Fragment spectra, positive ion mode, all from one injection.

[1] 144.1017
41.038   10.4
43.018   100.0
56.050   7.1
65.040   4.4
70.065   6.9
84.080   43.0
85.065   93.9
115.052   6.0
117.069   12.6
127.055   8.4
Composition C7H14NO2+; not identified further. Elutes at 39 s.

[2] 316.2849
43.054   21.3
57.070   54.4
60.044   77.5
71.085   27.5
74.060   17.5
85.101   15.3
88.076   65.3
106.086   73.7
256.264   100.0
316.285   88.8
Main product ions: 256.264 C16H34NO+, 106.086 C4H12NO2+, 88.076 C4H10NO+, 60.044 C2H6NO+. C18H38NO3+; most likely C18H37NO3 as [M+H]+. No structure assigned. Elutes at 101 s.

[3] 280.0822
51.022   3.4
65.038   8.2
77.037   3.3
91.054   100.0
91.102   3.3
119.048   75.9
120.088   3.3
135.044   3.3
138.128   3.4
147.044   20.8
Composition C13H14NO6+; not identified further. Class: Carboxylic acids and derivatives. Elutes at 80 s.

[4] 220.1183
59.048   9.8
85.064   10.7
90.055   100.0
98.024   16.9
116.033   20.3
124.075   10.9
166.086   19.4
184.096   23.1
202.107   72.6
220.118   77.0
Losses: H2O (water) to 202.107, H4O2 (two waters) to 184.096. [M+H]+, C9H17NO5, C(CC(=O)O)NC(=O)C(O)C(C)(C)CO, pantothenic acid [level 2]. Elutes at 37 s.

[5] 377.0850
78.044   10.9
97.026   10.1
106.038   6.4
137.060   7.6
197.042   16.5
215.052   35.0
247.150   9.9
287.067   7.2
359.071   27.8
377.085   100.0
Chlorogenic Acid, O=C(C=Cc1ccc(O)c(O)c1)OC1CC(O)(C(=O)O)CC(O)C1O or a close isomer (C16H18O9, [M+Na]+). Elutes at 61 s.
Possible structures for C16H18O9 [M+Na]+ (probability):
Chlorogenic Acid, O=C(C=Cc1ccc(O)c(O)c1)OC1CC(O)(C(=O)O)CC(O)C1O: 46%
Cryptochlorogenic acid, O=C(C=Cc1ccc(O)c(O)c1)OC1C(O)CC(O)(C(=O)O)CC1O: 11%
O=C(C=Cc1cc(O)cc(O)c1)OC1CC(O)(C(=O)O)CC(O)C1O: 8%
CC1OC(O)(C(=O)O)CC(OC(=O)C=Cc2ccc(O)c(O)c2)C1O: 6%
O=C(C=Cc1ccc(O)c(O)c1)OC1CC(O)C(C(=O)O)C(O)C1O: 6%
none of these: 23%

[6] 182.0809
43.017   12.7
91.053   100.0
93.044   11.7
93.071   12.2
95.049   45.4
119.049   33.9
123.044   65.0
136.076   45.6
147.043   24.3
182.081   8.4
Neutral losses: CH2O2 (formic acid (or H2O + CO)) to 136.076. Diagnostic: 136.076 tyrosine immonium, 91.053 benzyl/tropylium. C9H11NO3, seen as [M+H]+. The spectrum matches Tyrosine, C(=O)(O)C(N)Cc1ccc(O)cc1 (MSI level 2). Elutes at 33 s.

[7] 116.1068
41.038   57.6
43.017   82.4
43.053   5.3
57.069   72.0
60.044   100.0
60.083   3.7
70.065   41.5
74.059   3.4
Main product ions: 60.044 C2H6NO+, 57.069 C4H9+, 43.017 C2H3O+, 41.038 C3H5+. Composition C6H14NO+; not identified further. Elutes at 72 s.

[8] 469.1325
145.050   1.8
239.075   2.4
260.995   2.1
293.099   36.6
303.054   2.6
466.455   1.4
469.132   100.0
C19H26NaO12+; most likely C19H26O12 as [M+Na]+. No structure assigned. Another ion of the same compound would help confirm this. Elutes at 52 s.

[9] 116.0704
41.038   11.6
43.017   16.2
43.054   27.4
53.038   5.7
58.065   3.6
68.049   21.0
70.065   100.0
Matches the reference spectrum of Proline. Formula C5H9NO2, ion [M+H]+, structure O=C(O)C1CCCN1. Elutes at 32 s.

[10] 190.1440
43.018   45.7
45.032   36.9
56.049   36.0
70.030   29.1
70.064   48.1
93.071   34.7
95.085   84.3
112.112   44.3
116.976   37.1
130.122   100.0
Fragment formulas: 130.122 C7H16NO+, 112.112 C7H14N+, 95.085 C7H11+, 70.064 C4H8N+, 45.032 C2H5O+, 43.018 C2H3O+. C9H20NO3+; most likely C9H19NO3 as [M+H]+. No structure assigned. Elutes at 46 s.

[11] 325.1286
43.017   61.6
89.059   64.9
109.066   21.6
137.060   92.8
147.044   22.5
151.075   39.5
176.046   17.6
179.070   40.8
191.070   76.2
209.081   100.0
C16H21O7+; most likely C16H20O7 as [M+H]+. No structure assigned. Elutes at 124 s.
Possible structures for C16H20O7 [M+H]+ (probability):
COc1cc(C(O)C(C)OC(=O)C2(C)OC2C)cc2c1OCO2 (in silico): 13%
none of these: 87%

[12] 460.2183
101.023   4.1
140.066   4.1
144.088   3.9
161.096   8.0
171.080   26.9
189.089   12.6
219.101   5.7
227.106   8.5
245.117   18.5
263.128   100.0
C21H34NO10+; most likely C21H30O10 as [M+NH4]+. No structure assigned. Elutes at 52 s.

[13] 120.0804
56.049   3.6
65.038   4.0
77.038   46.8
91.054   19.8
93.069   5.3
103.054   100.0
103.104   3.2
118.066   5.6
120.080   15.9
Composition C8H10N+; not identified further. Elutes at 35 s.

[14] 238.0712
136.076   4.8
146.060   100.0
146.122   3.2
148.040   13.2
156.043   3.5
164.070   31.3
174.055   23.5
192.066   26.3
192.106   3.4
Fragment formulas: 164.070 C9H10NO2+, 146.060 C9H8NO+. C11H12NO5+; most likely C11H11NO5 as [M+H]+. No structure assigned. Elutes at 41 s.

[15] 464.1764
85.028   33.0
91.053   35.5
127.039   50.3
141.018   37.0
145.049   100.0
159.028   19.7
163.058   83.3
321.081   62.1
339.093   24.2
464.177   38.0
C19H30NO12+; most likely C19H26O12 as [M+NH4]+. No structure assigned. Class: Organooxygen compounds. Elutes at 54 s.

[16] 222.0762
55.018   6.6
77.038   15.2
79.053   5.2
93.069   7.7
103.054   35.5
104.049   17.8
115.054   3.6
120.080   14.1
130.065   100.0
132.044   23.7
Fragments: 132.044 C8H6NO+, 130.065 C9H8N+, 103.054 C8H7+. C11H12NO4+; most likely C11H11NO4 as [M+H]+. No structure assigned. Elutes at 81 s.
Possible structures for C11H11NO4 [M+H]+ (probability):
1,2,3,4-tetrahydroquinoline-2,4-dicarboxylic acid, O=C(O)C1CC(C(=O)O)c2ccccc2N1: 6%
O=C(O)C(O)CC1C(=O)Nc2ccccc21 (in silico): 4%
none of these: 90%

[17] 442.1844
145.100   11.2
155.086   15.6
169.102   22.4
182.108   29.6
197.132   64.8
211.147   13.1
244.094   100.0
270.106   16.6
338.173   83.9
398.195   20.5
Composition C22H29NNaO7+; not identified further. Another ion of the same compound would help confirm this. Elutes at 105 s.

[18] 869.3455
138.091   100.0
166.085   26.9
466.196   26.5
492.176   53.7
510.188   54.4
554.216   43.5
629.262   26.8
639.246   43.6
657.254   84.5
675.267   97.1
C42H53N4O16+; most likely C42H52N4O16 as [M+H]+. No structure assigned. Elutes at 94 s.

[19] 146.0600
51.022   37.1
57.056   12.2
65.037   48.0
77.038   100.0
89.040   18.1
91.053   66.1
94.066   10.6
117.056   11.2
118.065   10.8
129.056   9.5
Composition C9H8NO+; not identified further. Elutes at 48 s.

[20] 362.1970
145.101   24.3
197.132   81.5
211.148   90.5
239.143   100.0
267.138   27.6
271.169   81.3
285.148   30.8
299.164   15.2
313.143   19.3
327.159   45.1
Composition C20H28NO5+; not identified further. Elutes at 109 s.

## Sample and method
Organism: Thapsia garganica
Preparation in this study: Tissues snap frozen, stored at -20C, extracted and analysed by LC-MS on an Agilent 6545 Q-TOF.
Study: Thapsia Chemical Defense
